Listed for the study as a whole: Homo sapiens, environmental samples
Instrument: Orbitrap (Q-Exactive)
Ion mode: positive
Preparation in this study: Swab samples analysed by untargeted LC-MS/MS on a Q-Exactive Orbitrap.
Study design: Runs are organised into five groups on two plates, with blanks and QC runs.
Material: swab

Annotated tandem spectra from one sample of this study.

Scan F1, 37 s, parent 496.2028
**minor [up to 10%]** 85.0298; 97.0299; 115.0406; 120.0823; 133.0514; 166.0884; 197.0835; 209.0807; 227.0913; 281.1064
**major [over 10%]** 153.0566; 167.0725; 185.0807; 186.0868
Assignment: The ion is C20H34NO13+. Likely class: Organooxygen compounds. (p = 1.00).
Assigned peaks: 153.0566 = C11H7N+• | 167.0725 = C12H9N+• | 185.0807 = C9H13O4+ | 209.0807 = C11H13O4+ | 227.0913 = C11H15O5+

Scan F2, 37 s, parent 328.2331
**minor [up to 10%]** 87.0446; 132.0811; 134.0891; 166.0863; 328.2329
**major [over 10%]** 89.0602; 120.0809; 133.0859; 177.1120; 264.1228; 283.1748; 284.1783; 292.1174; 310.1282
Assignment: Likely formula C14H30O7 ([M+NH4]+, ion C14H34NO7+). Likely class: Organooxygen compounds. (p = 0.92).
Candidates for C14H30O7 [M+NH4]+, with the chance of each: CCOCCOCCOCCOCCOCCOCCO: 0.12 | CCC(O)COCCOCCOCCOCCOCCO: 0.03 | other: 0.85
Assigned peaks: 87.0446 = C4H7O2+ | 89.0602 = C4H9O2+ | 133.0859 = C6H13O3+ loss of C8H21NO4 | 166.0863 = C9H12NO2+ loss of C5H22O5 | 177.1120 = C8H17O4+ loss of C6H17NO3 | 283.1748 = C12H27O7+ loss of C2H7N | 328.2329 = C14H34NO7+ precursor

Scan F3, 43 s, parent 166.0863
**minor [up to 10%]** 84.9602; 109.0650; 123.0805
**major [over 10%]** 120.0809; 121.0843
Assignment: [M+H]+ of C9H11NO2. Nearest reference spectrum Phenylalanine, C(c1ccccc1)C(N)C(=O)O; the fit is partial, so an isomer is as likely. (Organic acids and derivatives > Carboxylic acids and derivatives).
Assigned peaks: 120.0809 = C8H10N+ loss of CH2O2

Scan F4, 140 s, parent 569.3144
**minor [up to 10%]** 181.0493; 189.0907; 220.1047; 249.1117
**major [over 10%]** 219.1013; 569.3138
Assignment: Best structure, with high confidence: dodecaethylene glycol, OCCOCCOCCOCCOCCOCCOCCOCCOCCOCCOCCOCCO (C24H50O13, [M+Na]+). Likely class: Organooxygen compounds. This ion alone may not settle the call. (p = 0.90).
Assigned peaks: 181.0493 = C9H9O4+ | 189.0907 = C12H13O2+ | 219.1013 = C13H15O3+ | 249.1117 = C14H17O4+ | 569.3138 = C24H50NaO13+ precursor

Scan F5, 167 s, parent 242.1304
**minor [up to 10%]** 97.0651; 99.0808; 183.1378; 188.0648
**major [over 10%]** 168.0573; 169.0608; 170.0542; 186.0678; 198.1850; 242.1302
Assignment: Best structure, with high confidence: threo-Dihydrobupropion, CC(NC(C)(C)C)C(O)c1cccc(Cl)c1 (C13H20ClNO, [M+H]+). Likely class: Benzene and substituted derivatives. (p = 0.93).
Candidates for C13H20ClNO [M+H]+, with the chance of each: threo-Dihydrobupropion, CC(NC(C)(C)C)C(O)c1cccc(Cl)c1: 0.93 | other: 0.07
Assigned peaks: 97.0651 = C6H9O+ loss of C7H12ClN | 99.0808 = C6H11O+ loss of C7H10ClN | 168.0573 = C9H11ClN+ loss of C4H10O | 186.0678 = C9H13ClNO+ loss of C4H8 | 242.1302 = C13H21ClNO+ precursor

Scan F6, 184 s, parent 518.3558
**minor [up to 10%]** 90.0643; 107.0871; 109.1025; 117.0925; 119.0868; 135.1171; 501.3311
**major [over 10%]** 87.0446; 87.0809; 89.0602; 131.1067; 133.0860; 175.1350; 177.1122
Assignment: Likely formula C23H48O11 ([M+NH4]+, ion C23H52NO11+). Likely class: Organooxygen compounds. (p = 0.96).
Candidates for C23H48O11 [M+NH4]+, with the chance of each: CCCOCCOCCOCCOCCOCCOCCOCCOCCOCCOCCO: 0.22 | CC(C)OCCOCCOCCOCCOCCOCCOCCOCCOCCOCCO: 0.18 | other: 0.60
Assigned peaks: 87.0446 = C4H7O2+ | 87.0809 = C5H11O+ | 89.0602 = C4H9O2+ | 131.1067 = C7H15O2+ | 133.0860 = C6H13O3+ | 135.1171 = C10H15+ | 175.1350 = C12H17N+• | 177.1122 = C8H17O4+

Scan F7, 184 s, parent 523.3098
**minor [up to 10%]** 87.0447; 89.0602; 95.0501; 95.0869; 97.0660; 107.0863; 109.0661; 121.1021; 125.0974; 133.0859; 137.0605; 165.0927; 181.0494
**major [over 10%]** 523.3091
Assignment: Likely formula C23H48O11 ([M+Na]+, ion C23H48NaO11+). Likely class: Organooxygen compounds. This ion alone may not settle the call. (p = 0.91).
Assigned peaks: 87.0447 = C4H7O2+ | 89.0602 = C4H9O2+ | 95.0501 = C6H7O+ | 107.0863 = C8H11+ | 133.0859 = C6H13O3+ | 137.0605 = C8H9O2+ | 181.0494 = C9H9O4+ | 523.3091 = C23H48NaO11+ precursor

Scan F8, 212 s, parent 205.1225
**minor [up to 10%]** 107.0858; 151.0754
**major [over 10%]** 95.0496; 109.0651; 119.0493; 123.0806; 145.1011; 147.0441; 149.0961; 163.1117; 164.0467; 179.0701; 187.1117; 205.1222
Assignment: The ion is C13H17O2+. (p = 1.00).
Assigned peaks: 95.0496 = C6H7O+ loss of C7H10O | 107.0858 = C8H11+ loss of C5H6O2 | 109.0651 = C7H9O+ loss of C6H8O | 119.0493 = C8H7O+ loss of C5H10O | 145.1011 = C11H13+ loss of C2H4O2 | 147.0441 = C9H7O2+ loss of C4H10 | 149.0961 = C10H13O+ loss of C3H4O | 151.0754 = C9H11O2+ loss of C4H6 | 163.1117 = C11H15O+ loss of C2H2O | 187.1117 = C13H15O+ loss of H2O | 205.1222 = C13H17O2+ precursor

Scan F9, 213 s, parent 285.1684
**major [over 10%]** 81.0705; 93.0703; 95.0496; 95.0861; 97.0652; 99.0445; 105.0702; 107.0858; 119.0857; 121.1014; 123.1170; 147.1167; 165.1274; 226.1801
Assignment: Likely formula C15H24O5 ([M+H]+, ion C15H25O5+). (p = 0.93).
Assigned peaks: 81.0705 = C6H9+ | 93.0703 = C7H9+ loss of C8H16O5 | 95.0496 = C6H7O+ loss of C9H18O4 | 95.0861 = C7H11+ loss of C8H14O5 | 97.0652 = C6H9O+ loss of C9H16O4 | 99.0445 = C5H7O2+ loss of C10H18O3 | 105.0702 = C8H9+ loss of C7H16O5 | 107.0858 = C8H11+ loss of C7H14O5 | 119.0857 = C9H11+ loss of C6H14O5 | 123.1170 = C9H15+ loss of C6H10O5 | 147.1167 = C11H15+ loss of C4H10O5 | 165.1274 = C11H17O+ loss of C4H8O4

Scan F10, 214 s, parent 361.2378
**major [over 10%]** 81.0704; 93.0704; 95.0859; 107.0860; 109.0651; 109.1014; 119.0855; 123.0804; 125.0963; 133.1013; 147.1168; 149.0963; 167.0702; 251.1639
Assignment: The ion is C22H33O4+. (p = 0.99).
Assigned peaks: 81.0704 = C6H9+ | 93.0704 = C7H9+ | 95.0859 = C7H11+ | 107.0860 = C8H11+ | 109.0651 = C7H9O+ | 109.1014 = C8H13+ | 119.0855 = C9H11+ | 133.1013 = C10H13+ | 147.1168 = C11H15+ | 149.0963 = C10H13O+ | 167.0702 = C9H11O3+ loss of C13H22O | 251.1639 = C15H23O3+ loss of C7H10O

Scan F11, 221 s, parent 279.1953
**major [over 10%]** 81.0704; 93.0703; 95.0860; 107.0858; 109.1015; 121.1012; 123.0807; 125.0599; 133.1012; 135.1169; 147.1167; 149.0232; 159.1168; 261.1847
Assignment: The ion is C17H27O3+. (p = 1.00).
Assigned peaks: 81.0704 = C6H9+ loss of C11H18O3 | 93.0703 = C7H9+ loss of C10H18O3 | 95.0860 = C7H11+ loss of C10H16O3 | 107.0858 = C8H11+ loss of C9H16O3 | 109.1015 = C8H13+ loss of C9H14O3 | 125.0599 = C7H9O2+ loss of C10H18O | 133.1012 = C10H13+ loss of C7H14O3 | 135.1169 = C10H15+ loss of C7H12O3 | 147.1167 = C11H15+ loss of C6H12O3 | 159.1168 = C12H15+ loss of C5H12O3 | 261.1847 = C17H25O2+ loss of H2O

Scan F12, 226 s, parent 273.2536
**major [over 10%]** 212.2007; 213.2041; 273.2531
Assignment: The ion is C15H33N2O2+. (p = 0.99).
Assigned peaks: 212.2007 = C13H26NO+ loss of C2H7NO | 273.2531 = C15H33N2O2+ precursor

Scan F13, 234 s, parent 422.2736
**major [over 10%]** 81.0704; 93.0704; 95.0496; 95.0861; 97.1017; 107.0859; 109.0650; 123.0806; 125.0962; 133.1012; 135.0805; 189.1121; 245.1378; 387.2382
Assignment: The ion is C20H40NO8+. (p = 0.99).
Assigned peaks: 81.0704 = C6H9+ | 93.0704 = C7H9+ | 95.0496 = C6H7O+ | 95.0861 = C7H11+ | 97.1017 = C7H13+ | 107.0859 = C8H11+ | 109.0650 = C7H9O+ | 133.1012 = C10H13+ | 189.1121 = C9H17O4+ | 245.1378 = C12H21O5+ loss of C8H19NO3 | 387.2382 = C20H35O7+ loss of H2O + NH3

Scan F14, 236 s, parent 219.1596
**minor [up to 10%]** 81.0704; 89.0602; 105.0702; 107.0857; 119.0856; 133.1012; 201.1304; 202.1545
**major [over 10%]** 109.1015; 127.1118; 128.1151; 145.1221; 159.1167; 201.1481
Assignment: Likely formula C11H22O4 ([M+H]+, ion C11H23O4+). (p = 0.97).
Assigned peaks: 81.0704 = C6H9+ loss of C5H14O4 | 89.0602 = C4H9O2+ loss of C7H14O2 | 105.0702 = C8H9+ loss of C3H14O4 | 107.0857 = C8H11+ loss of C3H12O4 | 109.1015 = C8H13+ loss of C3H10O4 | 119.0856 = C9H11+ loss of C2H12O4 | 127.1118 = C8H15O+ loss of C3H8O3 | 133.1012 = C10H13+ loss of CH10O4 | 145.1221 = C8H17O2+ loss of C3H6O2 | 201.1481 = C11H21O3+ loss of H2O

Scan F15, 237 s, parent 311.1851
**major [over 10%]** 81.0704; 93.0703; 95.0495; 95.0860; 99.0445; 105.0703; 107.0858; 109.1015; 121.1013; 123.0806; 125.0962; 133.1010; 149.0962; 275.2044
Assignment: The ion is C17H27O5+. This ion alone may not settle the call. (p = 0.97).
Assigned peaks: 81.0704 = C6H9+ | 93.0703 = C7H9+ | 95.0495 = C6H7O+ | 95.0860 = C7H11+ | 99.0445 = C5H7O2+ | 105.0703 = C8H9+ | 107.0858 = C8H11+ | 109.1015 = C8H13+ | 133.1010 = C10H13+ loss of C7H14O5 | 149.0962 = C10H13O+ loss of C7H14O4

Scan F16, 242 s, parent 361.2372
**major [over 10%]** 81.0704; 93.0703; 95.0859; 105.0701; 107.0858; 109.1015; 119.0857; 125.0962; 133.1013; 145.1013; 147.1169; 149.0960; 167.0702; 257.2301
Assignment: The ion is C22H33O4+. (p = 0.99).
Assigned peaks: 81.0704 = C6H9+ | 93.0703 = C7H9+ | 95.0859 = C7H11+ | 105.0701 = C8H9+ | 107.0858 = C8H11+ | 109.1015 = C8H13+ | 119.0857 = C9H11+ | 133.1013 = C10H13+ | 145.1013 = C11H13+ | 147.1169 = C11H15+ | 149.0960 = C10H13O+ | 167.0702 = C9H11O3+ loss of C13H22O

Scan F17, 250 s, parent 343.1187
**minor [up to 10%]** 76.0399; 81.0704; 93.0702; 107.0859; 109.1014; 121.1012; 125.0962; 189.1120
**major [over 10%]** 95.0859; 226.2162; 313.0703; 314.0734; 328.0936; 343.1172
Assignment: Likely formula C19H18O6 ([M+H]+, ion C19H19O6+). (p = 0.91).
Assigned peaks: 81.0704 = C6H9+ | 93.0702 = C7H9+ | 95.0859 = C7H11+ | 107.0859 = C8H11+ | 109.1014 = C8H13+ | 313.0703 = C17H13O6+ loss of C2H6 | 328.0936 = C18H16O6+• | 343.1172 = C19H19O6+ precursor

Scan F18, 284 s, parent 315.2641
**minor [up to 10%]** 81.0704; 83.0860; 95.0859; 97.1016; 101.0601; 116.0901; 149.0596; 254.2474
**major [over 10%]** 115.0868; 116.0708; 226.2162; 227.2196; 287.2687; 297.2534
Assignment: Likely formula C17H34N2O3 ([M+H]+, ion C17H35N2O3+). (p = 0.96).
Assigned peaks: 81.0704 = C6H9+ | 83.0860 = C6H11+ | 95.0859 = C7H11+ | 97.1016 = C7H13+ | 101.0601 = C5H9O2+ | 115.0868 = C5H11N2O+ | 116.0708 = C5H10NO2+ loss of C12H25NO | 149.0596 = C9H9O2+ loss of C8H26N2O | 226.2162 = C14H28NO+ loss of C3H7NO2 | 254.2474 = C16H32NO+ loss of CH3NO2 | 287.2687 = C16H35N2O2+ loss of CO | 297.2534 = C17H33N2O2+ loss of H2O

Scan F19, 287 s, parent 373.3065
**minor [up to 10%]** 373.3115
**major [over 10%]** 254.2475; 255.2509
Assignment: Likely formula C20H40N2O4 ([M+H]+, ion C20H41N2O4+). Likely class: Carboxylic acids and derivatives. (p = 0.96).
Candidates for C20H40N2O4 [M+H]+, with the chance of each: CCCCCCCCCCCCCC(=O)NCCN(CCO)CC(=O)O: 0.51 | other: 0.49
Assigned peaks: 254.2475 = C16H32NO+ loss of C4H9NO3

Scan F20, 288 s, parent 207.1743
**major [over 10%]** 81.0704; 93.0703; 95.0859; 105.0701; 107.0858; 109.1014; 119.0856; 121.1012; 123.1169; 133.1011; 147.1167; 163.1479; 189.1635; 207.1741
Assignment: The ion is C14H23O+. (p = 1.00).
Assigned peaks: 81.0704 = C6H9+ loss of C8H14O | 93.0703 = C7H9+ loss of C7H14O | 95.0859 = C7H11+ loss of C7H12O | 105.0701 = C8H9+ loss of C6H14O | 107.0858 = C8H11+ loss of C6H12O | 109.1014 = C8H13+ loss of C6H10O | 119.0856 = C9H11+ loss of C5H12O | 123.1169 = C9H15+ loss of C5H8O | 133.1011 = C10H13+ loss of C4H10O | 147.1167 = C11H15+ loss of C3H8O | 163.1479 = C12H19+ loss of C2H4O | 189.1635 = C14H21+ loss of H2O | 207.1741 = C14H23O+ precursor

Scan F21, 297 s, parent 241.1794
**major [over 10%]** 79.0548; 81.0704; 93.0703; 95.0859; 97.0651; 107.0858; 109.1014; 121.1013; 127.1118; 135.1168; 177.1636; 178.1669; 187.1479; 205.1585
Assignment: The ion is C14H25O3+. (p = 0.99).
Assigned peaks: 79.0548 = C6H7+ loss of C8H18O3 | 81.0704 = C6H9+ loss of C8H16O3 | 93.0703 = C7H9+ loss of C7H16O3 | 95.0859 = C7H11+ loss of C7H14O3 | 97.0651 = C6H9O+ loss of C8H16O2 | 107.0858 = C8H11+ loss of C6H14O3 | 109.1014 = C8H13+ loss of C6H12O3 | 127.1118 = C8H15O+ loss of C6H10O2 | 135.1168 = C10H15+ loss of C4H10O3 | 177.1636 = C13H21+ loss of CH2O2 + H2O | 187.1479 = C14H19+ loss of 3 H2O | 205.1585 = C14H21O+ loss of 2 H2O

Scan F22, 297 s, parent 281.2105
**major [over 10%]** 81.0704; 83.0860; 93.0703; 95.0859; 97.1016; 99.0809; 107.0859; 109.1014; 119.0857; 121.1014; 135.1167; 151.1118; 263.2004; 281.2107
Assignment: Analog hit: FA 18:2;O3 | [M+H-2H2O]+ | delta -12.0000 | -C. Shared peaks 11, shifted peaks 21. Ion formula C17H29O3+. The link is tentative.
Assigned peaks: 81.0704 = C6H9+ | 83.0860 = C6H11+ loss of C11H18O3 | 93.0703 = C7H9+ loss of C10H20O3 | 95.0859 = C7H11+ loss of C10H18O3 | 97.1016 = C7H13+ loss of C10H16O3 | 107.0859 = C8H11+ loss of C9H18O3 | 109.1014 = C8H13+ loss of C9H16O3 | 119.0857 = C9H11+ loss of C8H18O3 | 135.1167 = C10H15+ loss of C7H14O3 | 151.1118 = C10H15O+ loss of C7H14O2 | 263.2004 = C17H27O2+ loss of H2O | 281.2107 = C17H29O3+ precursor

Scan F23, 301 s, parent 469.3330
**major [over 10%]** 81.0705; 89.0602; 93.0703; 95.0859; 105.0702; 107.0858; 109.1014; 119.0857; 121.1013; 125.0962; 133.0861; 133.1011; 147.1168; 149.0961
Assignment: Tentative composition C30H45O4+. (p = 0.78).
Assigned peaks: 81.0705 = C6H9+ | 93.0703 = C7H9+ | 95.0859 = C7H11+ | 105.0702 = C8H9+ | 107.0858 = C8H11+ | 109.1014 = C8H13+ | 119.0857 = C9H11+ | 133.1011 = C10H13+ | 147.1168 = C11H15+ | 149.0961 = C10H13O+

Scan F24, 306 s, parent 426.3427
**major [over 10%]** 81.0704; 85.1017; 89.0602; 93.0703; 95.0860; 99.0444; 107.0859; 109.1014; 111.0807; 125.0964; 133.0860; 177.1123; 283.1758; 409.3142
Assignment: Likely formula C21H44O7 ([M+NH4]+, ion C21H48NO7+). Likely class: Organooxygen compounds. (p = 0.96).
Candidates for C21H44O7 [M+NH4]+, with the chance of each: CCCCCCCCCOCCOCCOCCOCCOCCOCCO: 0.49 | other: 0.51
Assigned peaks: 81.0704 = C6H9+ | 85.1017 = C6H13+ | 89.0602 = C4H9O2+ | 93.0703 = C7H9+ | 95.0860 = C7H11+ | 99.0444 = C5H7O2+ | 107.0859 = C8H11+ | 109.1014 = C8H13+ | 111.0807 = C7H11O+ | 133.0860 = C6H13O3+ | 177.1123 = C8H17O4+ | 283.1758 = C12H27O7+ loss of C9H21N | 409.3142 = C21H45O7+ loss of NH3

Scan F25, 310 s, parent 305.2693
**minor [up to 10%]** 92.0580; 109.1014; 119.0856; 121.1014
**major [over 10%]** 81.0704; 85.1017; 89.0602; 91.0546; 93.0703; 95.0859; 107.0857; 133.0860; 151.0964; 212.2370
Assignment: Likely formula C17H36O4 ([M+H]+, ion C17H37O4+). Likely class: Organooxygen compounds. (p = 0.99).
Candidates for C17H36O4 [M+H]+, with the chance of each: 2-[2-(2-undecoxyethoxy)ethoxy]ethanol, CCCCCCCCCCCOCCOCCOCCO: 0.47 | other: 0.53
Assigned peaks: 81.0704 = C6H9+ | 85.1017 = C6H13+ | 91.0546 = C7H7+ | 93.0703 = C7H9+ | 95.0859 = C7H11+ | 107.0857 = C8H11+ loss of C9H26O4 | 109.1014 = C8H13+ loss of C9H24O4 | 119.0856 = C9H11+ loss of C8H26O4 | 151.0964 = C6H15O4+ loss of C11H22

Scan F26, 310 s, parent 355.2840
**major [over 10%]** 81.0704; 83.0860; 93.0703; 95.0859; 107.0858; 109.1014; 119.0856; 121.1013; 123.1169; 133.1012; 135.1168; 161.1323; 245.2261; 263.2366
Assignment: The ion is C21H39O4+. (p = 1.00).
Assigned peaks: 81.0704 = C6H9+ | 83.0860 = C6H11+ | 93.0703 = C7H9+ | 95.0859 = C7H11+ | 107.0858 = C8H11+ | 109.1014 = C8H13+ | 119.0856 = C9H11+ | 123.1169 = C9H15+ | 133.1012 = C10H13+ | 135.1168 = C10H15+ | 161.1323 = C12H17+ loss of C9H22O4 | 245.2261 = C18H29+ loss of C3H10O4 | 263.2366 = C18H31O+ loss of C3H8O3

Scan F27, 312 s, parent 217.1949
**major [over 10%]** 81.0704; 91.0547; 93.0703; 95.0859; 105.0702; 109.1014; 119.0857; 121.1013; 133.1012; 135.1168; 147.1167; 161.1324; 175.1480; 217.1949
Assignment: The ion is C16H25+. (p = 1.00).
Assigned peaks: 81.0704 = C6H9+ loss of C10H16 | 91.0547 = C7H7+ loss of C9H18 | 93.0703 = C7H9+ loss of C9H16 | 95.0859 = C7H11+ loss of C9H14 | 105.0702 = C8H9+ loss of C8H16 | 109.1014 = C8H13+ loss of C8H12 | 119.0857 = C9H11+ loss of C7H14 | 133.1012 = C10H13+ loss of C6H12 | 135.1168 = C10H15+ loss of C6H10 | 147.1167 = C11H15+ loss of C5H10 | 161.1324 = C12H17+ loss of C4H8 | 175.1480 = C13H19+ loss of C3H6 | 217.1949 = C16H25+ precursor

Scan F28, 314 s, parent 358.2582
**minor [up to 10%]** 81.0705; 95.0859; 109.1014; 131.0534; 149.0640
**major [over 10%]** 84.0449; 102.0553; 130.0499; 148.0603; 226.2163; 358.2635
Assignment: [M+H]+ of C19H35NO5; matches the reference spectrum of CCCCCCCCCCCCCC(=O)NC(CCC(=O)O)C(=O)O. The spectrum does not place double bonds or branches.
Assigned peaks: 81.0705 = C6H9+ | 84.0449 = C4H6NO+ | 95.0859 = C7H11+ | 102.0553 = C4H8NO2+ | 109.1014 = C8H13+ | 130.0499 = C5H8NO3+ | 148.0603 = C5H10NO4+

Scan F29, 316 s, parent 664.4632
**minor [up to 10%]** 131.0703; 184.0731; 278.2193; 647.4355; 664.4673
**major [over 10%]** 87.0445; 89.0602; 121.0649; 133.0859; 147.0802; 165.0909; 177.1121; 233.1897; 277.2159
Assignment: Likely formula C34H62O11 ([M+NH4]+, ion C34H66NO11+). (p = 0.97).
Candidates for C34H62O11 [M+NH4]+, with the chance of each: Oxtoxynol-10, CC(C)(C)CC(C)(C)c1ccc(OCCOCCOCCOCCOCCOCCOCCOCCOCCOCCO)cc1: 0.48 | CCCCCCCCc1ccc(OCCOCCOCCOCCOCCOCCOCCOCCOCCOCCO)cc1: 0.10 | other: 0.42
Assigned peaks: 87.0445 = C4H7O2+ | 89.0602 = C4H9O2+ | 121.0649 = C8H9O+ | 131.0703 = C6H11O3+ | 133.0859 = C6H13O3+ | 147.0802 = C10H11O+ | 165.0909 = C10H13O2+ | 177.1121 = C8H17O4+ | 233.1897 = C16H25O+ | 277.2159 = C18H29O2+ | 647.4355 = C34H63O11+ loss of NH3 | 664.4673 = C34H66NO11+ precursor

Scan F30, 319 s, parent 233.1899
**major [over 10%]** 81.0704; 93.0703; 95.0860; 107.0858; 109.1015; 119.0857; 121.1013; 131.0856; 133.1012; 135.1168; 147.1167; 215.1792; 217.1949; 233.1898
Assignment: The ion is C16H25O+. (p = 1.00) May be an in-source fragment of F29.
Assigned peaks: 81.0704 = C6H9+ loss of C10H16O | 93.0703 = C7H9+ loss of C9H16O | 95.0860 = C7H11+ loss of C9H14O | 107.0858 = C8H11+ loss of C8H14O | 109.1015 = C8H13+ loss of C8H12O | 119.0857 = C9H11+ loss of C7H14O | 131.0856 = C10H11+ loss of C6H14O | 133.1012 = C10H13+ loss of C6H12O | 135.1168 = C10H15+ loss of C6H10O | 147.1167 = C11H15+ loss of C5H10O | 215.1792 = C16H23+ loss of H2O | 233.1898 = C16H25O+ precursor
